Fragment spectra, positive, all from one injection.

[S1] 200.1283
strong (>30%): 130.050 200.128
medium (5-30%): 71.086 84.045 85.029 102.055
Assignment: Ion formula C10H18NO3+; adduct and structure open. CE 27.5.
Peak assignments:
200.128 C10H18NO3+ (precursor)
130.050 C5H8NO3+
102.055 C4H8NO2+
85.029 C4H5O2+
84.045 C4H6NO+
71.086 C5H11+

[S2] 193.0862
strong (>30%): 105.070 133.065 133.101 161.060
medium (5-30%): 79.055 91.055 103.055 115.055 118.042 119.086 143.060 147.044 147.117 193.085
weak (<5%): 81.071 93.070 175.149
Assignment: Ion formula C11H13O3+; adduct and structure open. CE 27.5.
Peak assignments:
193.085 C11H13O3+ (precursor)
161.060 C10H9O2+
147.044 C9H7O2+
133.065 C9H9O+
119.086 C9H11+
118.042 C8H6O+•
115.055 C9H7+
105.070 C8H9+
103.055 C8H7+
93.070 C7H9+
91.055 C7H7+
81.071 C6H9+
79.055 C6H7+

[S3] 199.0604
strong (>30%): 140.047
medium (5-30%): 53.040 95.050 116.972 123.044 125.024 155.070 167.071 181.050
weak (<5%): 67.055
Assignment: [M+H]+, C9H10O5, COc1cc(C(=O)O)cc(OC)c1O, Syringic acid [level 2]. Belongs to Benzenoids / Benzene and substituted derivatives. CE 27.5.
Peak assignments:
181.050 C9H9O4+
155.070 C8H11O3+
140.047 C7H8O3+•
125.024 C6H5O3+
123.044 C7H7O2+
95.050 C6H7O+
67.055 C5H7+
53.040 C4H5+

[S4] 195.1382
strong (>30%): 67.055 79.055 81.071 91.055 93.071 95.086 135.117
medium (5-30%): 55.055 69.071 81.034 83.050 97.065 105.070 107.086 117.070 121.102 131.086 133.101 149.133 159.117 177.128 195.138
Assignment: Ion formula C12H19O2+; adduct and structure open. CE 27.5.
Peak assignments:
195.138 C12H19O2+ (precursor)
177.128 C12H17O+
159.117 C12H15+
149.133 C11H17+
135.117 C10H15+
133.101 C10H13+
131.086 C10H11+
121.102 C9H13+
117.070 C9H9+
107.086 C8H11+
105.070 C8H9+
97.065 C6H9O+
95.086 C7H11+
93.071 C7H9+
91.055 C7H7+
83.050 C5H7O+
81.071 C6H9+
81.034 C5H5O+
79.055 C6H7+
69.071 C5H9+
67.055 C5H7+
55.055 C4H7+

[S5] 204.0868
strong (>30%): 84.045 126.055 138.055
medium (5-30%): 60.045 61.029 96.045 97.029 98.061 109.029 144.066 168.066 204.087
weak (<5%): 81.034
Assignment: C8H15NO6, seen as [M+H-H2O]+. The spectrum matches N-acetylglucosamine, CC(O)=NC1C(O)OC(CO)C(O)C1O (MSI level 2). Could also be N-Acetyl-D-Mannosamine (CC(O)=NC(C=O)C(O)C(O)C(O)CO). Class: Organic oxygen compounds / Organooxygen compounds. CE 27.5.
Peak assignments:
204.087 C8H14NO5+ (precursor)
168.066 C8H10NO3+
144.066 C6H10NO3+
138.055 C7H8NO2+
126.055 C6H8NO2+
109.029 C6H5O2+
98.061 C5H8NO+
97.029 C5H5O2+
96.045 C5H6NO+
84.045 C4H6NO+
61.029 C2H5O2+
60.045 C2H6NO+

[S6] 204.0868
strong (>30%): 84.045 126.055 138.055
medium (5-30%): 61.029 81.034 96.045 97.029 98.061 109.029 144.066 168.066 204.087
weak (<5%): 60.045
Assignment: [M+H-H2O]+, C8H15NO6, CC(O)=NC1C(O)OC(CO)C(O)C1O, N-acetylglucosamine [level 2] The spectrum does not separate it from N-Acetyl-D-Mannosamine (CC(O)=NC(C=O)C(O)C(O)C(O)CO). Belongs to Organooxygen compounds. CE 27.5.
Peak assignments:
204.087 C8H14NO5+ (precursor)
168.066 C8H10NO3+
144.066 C6H10NO3+
138.055 C7H8NO2+
126.055 C6H8NO2+
109.029 C6H5O2+
98.061 C5H8NO+
97.029 C5H5O2+
96.045 C5H6NO+
84.045 C4H6NO+
61.029 C2H5O2+
60.045 C2H6NO+

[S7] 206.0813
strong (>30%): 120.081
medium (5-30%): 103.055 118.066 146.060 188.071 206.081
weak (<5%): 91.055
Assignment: Ion formula C11H12NO3+; adduct and structure open. CE 27.5.
Peak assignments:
206.081 C11H12NO3+ (precursor)
188.071 C11H10NO2+
146.060 C9H8NO+
120.081 C8H10N+
118.066 C8H8N+
103.055 C8H7+
91.055 C7H7+
Structure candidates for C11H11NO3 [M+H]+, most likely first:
3-(2,3-dihydroindol-1-yl)-3-oxopropanoic acid, O=C(O)CC(=O)N1CCc2ccccc21 12%
O=C(O)CC(=O)NC=Cc1ccccc1 (in silico) 3%
none of these 85%

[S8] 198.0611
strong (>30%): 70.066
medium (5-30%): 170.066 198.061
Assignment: Unassigned. CE 27.5.

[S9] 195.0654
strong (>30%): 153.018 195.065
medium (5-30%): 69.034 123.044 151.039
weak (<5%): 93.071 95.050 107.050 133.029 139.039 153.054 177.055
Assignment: Likely formula C10H10O4 ([M+H]+, ion C10H11O4+). CE 27.5.
Peak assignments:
195.065 C10H11O4+ (precursor)
177.055 C10H9O3+
153.054 C8H9O3+
153.018 C7H5O4+
151.039 C8H7O3+
139.039 C7H7O3+
133.029 C8H5O2+
123.044 C7H7O2+
107.050 C7H7O+
95.050 C6H7O+
93.071 C7H9+
69.034 C4H5O+
Structure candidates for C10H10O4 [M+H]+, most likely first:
5,7-dihydroxy-2-methyl-2,3-dihydrochromen-4-one, CC1CC(=O)c2c(O)cc(O)cc2O1 18%
none of these 82%

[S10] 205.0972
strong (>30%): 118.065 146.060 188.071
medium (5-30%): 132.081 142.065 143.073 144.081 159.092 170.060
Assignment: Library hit: Tryptophan; C11H12N2O2; [M+H]+; c12ccccc1c(CC(N)C(=O)O)c[nH]2. Compound class: Organoheterocyclic compounds > Indoles and derivatives. CE 27.5.
Peak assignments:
188.071 C11H10NO2+
170.060 C11H8NO+
159.092 C10H11N2+ tryptophan immonium
146.060 C9H8NO+
144.081 C10H10N+
142.065 C10H8N+
132.081 C9H10N+ (*Cc1c[nH]c2ccccc12)
118.065 C8H8N+ (*c1c[nH]c2ccccc12)

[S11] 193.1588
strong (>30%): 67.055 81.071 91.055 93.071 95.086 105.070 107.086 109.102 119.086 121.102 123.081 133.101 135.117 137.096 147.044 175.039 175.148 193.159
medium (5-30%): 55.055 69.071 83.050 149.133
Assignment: Ion formula C13H21O+; adduct and structure open. CE 27.5.
Peak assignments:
193.159 C13H21O+ (precursor)
175.148 C13H19+
149.133 C11H17+
137.096 C9H13O+
135.117 C10H15+
133.101 C10H13+
123.081 C8H11O+
121.102 C9H13+
119.086 C9H11+
109.102 C8H13+
107.086 C8H11+
105.070 C8H9+
95.086 C7H11+
93.071 C7H9+
91.055 C7H7+
83.050 C5H7O+
81.071 C6H9+
69.071 C5H9+
67.055 C5H7+
55.055 C4H7+
Structure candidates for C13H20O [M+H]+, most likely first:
Ionone, CC(=O)C=CC1C(C)=CCCC1(C)C 12%
none of these 88%

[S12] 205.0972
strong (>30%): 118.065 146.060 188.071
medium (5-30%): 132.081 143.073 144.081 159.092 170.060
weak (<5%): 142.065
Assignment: C11H12N2O2, seen as [M+H]+. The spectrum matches Tryptophan, NC(Cc1c[nH]c2ccccc12)C(=O)O (MSI level 2). (Organoheterocyclic compounds > Indoles and derivatives). CE 27.5.
Peak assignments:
188.071 C11H10NO2+
170.060 C11H8NO+
159.092 C10H11N2+ tryptophan immonium
146.060 C9H8NO+
144.081 C10H10N+
142.065 C10H8N+
132.081 C9H10N+ (*Cc1c[nH]c2ccccc12)
118.065 C8H8N+ (*c1c[nH]c2ccccc12)

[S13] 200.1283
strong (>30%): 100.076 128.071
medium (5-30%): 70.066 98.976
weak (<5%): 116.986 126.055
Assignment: Ion formula C10H18NO3+; adduct and structure open. Class: Carboxylic acids and derivatives. CE 27.5.
Peak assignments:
128.071 C6H10NO2+
126.055 C6H8NO2+
100.076 C5H10NO+
70.066 C4H8N+

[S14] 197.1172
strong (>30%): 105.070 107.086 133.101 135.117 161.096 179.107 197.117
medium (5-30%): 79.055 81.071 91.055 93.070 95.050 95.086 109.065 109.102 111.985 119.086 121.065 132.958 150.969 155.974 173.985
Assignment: Level 2: Loliolide | C11H16O3 | [M+H]+ | CC1(C)CC(O)CC2(C)OC(=O)C=C12. Class: Benzofurans. CE 27.5.
Peak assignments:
197.117 C11H17O3+ (precursor)
179.107 C11H15O2+
161.096 C11H13O+
135.117 C10H15+
133.101 C10H13+
121.065 C8H9O+
119.086 C9H11+
109.102 C8H13+
109.065 C7H9O+
107.086 C8H11+
105.070 C8H9+
95.086 C7H11+
95.050 C6H7O+
93.070 C7H9+
91.055 C7H7+
81.071 C6H9+
79.055 C6H7+

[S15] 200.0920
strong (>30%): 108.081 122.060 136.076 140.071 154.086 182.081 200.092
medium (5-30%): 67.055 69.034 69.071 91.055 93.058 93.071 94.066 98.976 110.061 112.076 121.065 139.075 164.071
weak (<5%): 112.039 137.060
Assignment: Ion formula C9H14NO4+; adduct and structure open. CE 27.5.
Peak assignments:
200.092 C9H14NO4+ (precursor)
182.081 C9H12NO3+
164.071 C9H10NO2+
154.086 C8H12NO2+
140.071 C7H10NO2+
139.075 C8H11O2+
137.060 C8H9O2+
136.076 C8H10NO+
122.060 C7H8NO+
121.065 C8H9O+
112.076 C6H10NO+
112.039 C5H6NO2+
110.061 C6H8NO+
108.081 C7H10N+
94.066 C6H8N+
93.071 C7H9+
91.055 C7H7+
69.071 C5H9+
69.034 C4H5O+
67.055 C5H7+

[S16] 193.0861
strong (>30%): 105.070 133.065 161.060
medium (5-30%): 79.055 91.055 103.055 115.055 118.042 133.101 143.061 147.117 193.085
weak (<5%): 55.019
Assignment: Ion formula C11H13O3+; adduct and structure open. CE 27.5.
Peak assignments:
193.085 C11H13O3+ (precursor)
161.060 C10H9O2+
133.065 C9H9O+
118.042 C8H6O+•
115.055 C9H7+
105.070 C8H9+
103.055 C8H7+
91.055 C7H7+
79.055 C6H7+
55.019 C3H3O+

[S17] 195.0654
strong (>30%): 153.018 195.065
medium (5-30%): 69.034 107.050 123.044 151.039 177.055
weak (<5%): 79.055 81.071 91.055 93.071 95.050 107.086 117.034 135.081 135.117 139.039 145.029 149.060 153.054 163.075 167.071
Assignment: Likely formula C10H10O4 ([M+H]+, ion C10H11O4+). CE 27.5.
Peak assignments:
195.065 C10H11O4+ (precursor)
177.055 C10H9O3+
167.071 C9H11O3+
153.054 C8H9O3+
153.018 C7H5O4+
151.039 C8H7O3+
149.060 C9H9O2+
145.029 C9H5O2+
139.039 C7H7O3+
123.044 C7H7O2+
117.034 C8H5O+
107.086 C8H11+
107.050 C7H7O+
95.050 C6H7O+
93.071 C7H9+
91.055 C7H7+
81.071 C6H9+
79.055 C6H7+
69.034 C4H5O+
Structure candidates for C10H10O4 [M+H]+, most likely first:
5,7-dihydroxy-2-methyl-2,3-dihydrochromen-4-one, CC1CC(=O)c2c(O)cc(O)cc2O1 18%
none of these 82%

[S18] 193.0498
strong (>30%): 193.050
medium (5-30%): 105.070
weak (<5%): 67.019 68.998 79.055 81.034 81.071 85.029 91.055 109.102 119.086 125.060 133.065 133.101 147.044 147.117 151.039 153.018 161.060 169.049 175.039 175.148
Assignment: Likely formula C10H8O4 ([M+H]+, ion C10H9O4+). CE 27.5.
Peak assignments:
193.050 C10H9O4+ (precursor)
175.039 C10H7O3+
153.018 C7H5O4+
151.039 C8H7O3+
147.044 C9H7O2+
105.070 C8H9+
91.055 C7H7+
85.029 C4H5O2+
81.034 C5H5O+
79.055 C6H7+
68.998 C3HO2+
67.019 C4H3O+
Structure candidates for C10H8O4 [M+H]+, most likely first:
Noreugenin, Cc1cc(=O)c2c(O)cc(O)cc2o1 36%
none of these 64%

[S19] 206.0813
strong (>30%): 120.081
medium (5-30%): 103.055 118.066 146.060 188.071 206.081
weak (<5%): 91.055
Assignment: Ion formula C11H12NO3+; adduct and structure open. CE 27.5.
Peak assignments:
206.081 C11H12NO3+ (precursor)
188.071 C11H10NO2+
146.060 C9H8NO+
120.081 C8H10N+
118.066 C8H8N+
103.055 C8H7+
91.055 C7H7+
Structure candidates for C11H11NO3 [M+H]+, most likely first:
3-(2,3-dihydroindol-1-yl)-3-oxopropanoic acid, O=C(O)CC(=O)N1CCc2ccccc21 12%
O=C(O)CC(=O)NC=Cc1ccccc1 (in silico) 3%
none of these 85%

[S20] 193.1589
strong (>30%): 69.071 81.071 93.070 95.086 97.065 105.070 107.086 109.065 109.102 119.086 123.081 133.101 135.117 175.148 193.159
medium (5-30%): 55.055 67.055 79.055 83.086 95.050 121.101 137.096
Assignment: Ion formula C13H21O+; adduct and structure open. CE 27.5.
Peak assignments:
193.159 C13H21O+ (precursor)
175.148 C13H19+
137.096 C9H13O+
135.117 C10H15+
133.101 C10H13+
123.081 C8H11O+
121.101 C9H13+
119.086 C9H11+
109.102 C8H13+
109.065 C7H9O+
107.086 C8H11+
105.070 C8H9+
97.065 C6H9O+
95.086 C7H11+
95.050 C6H7O+
93.070 C7H9+
83.086 C6H11+
81.071 C6H9+
79.055 C6H7+
69.071 C5H9+
67.055 C5H7+
55.055 C4H7+
Structure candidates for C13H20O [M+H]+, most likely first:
Ionone, CC(=O)C=CC1C(C)=CCCC1(C)C 39%
pseudoionone, CC(=O)C=CC=C(C)CCC=C(C)C 10%
7-methyl-4-propan-2-yl-1,3,3a,4,5,7a-hexahydroinden-2-one, CC1=CCC(C(C)C)C2CC(=O)CC12 4%
none of these 47%

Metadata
Study organism: Calliandra haematocephala
Instrument: Q Exactive
Title: Reference metabolome of Calliandra haematocephala, several tissues, redundant spectra removed
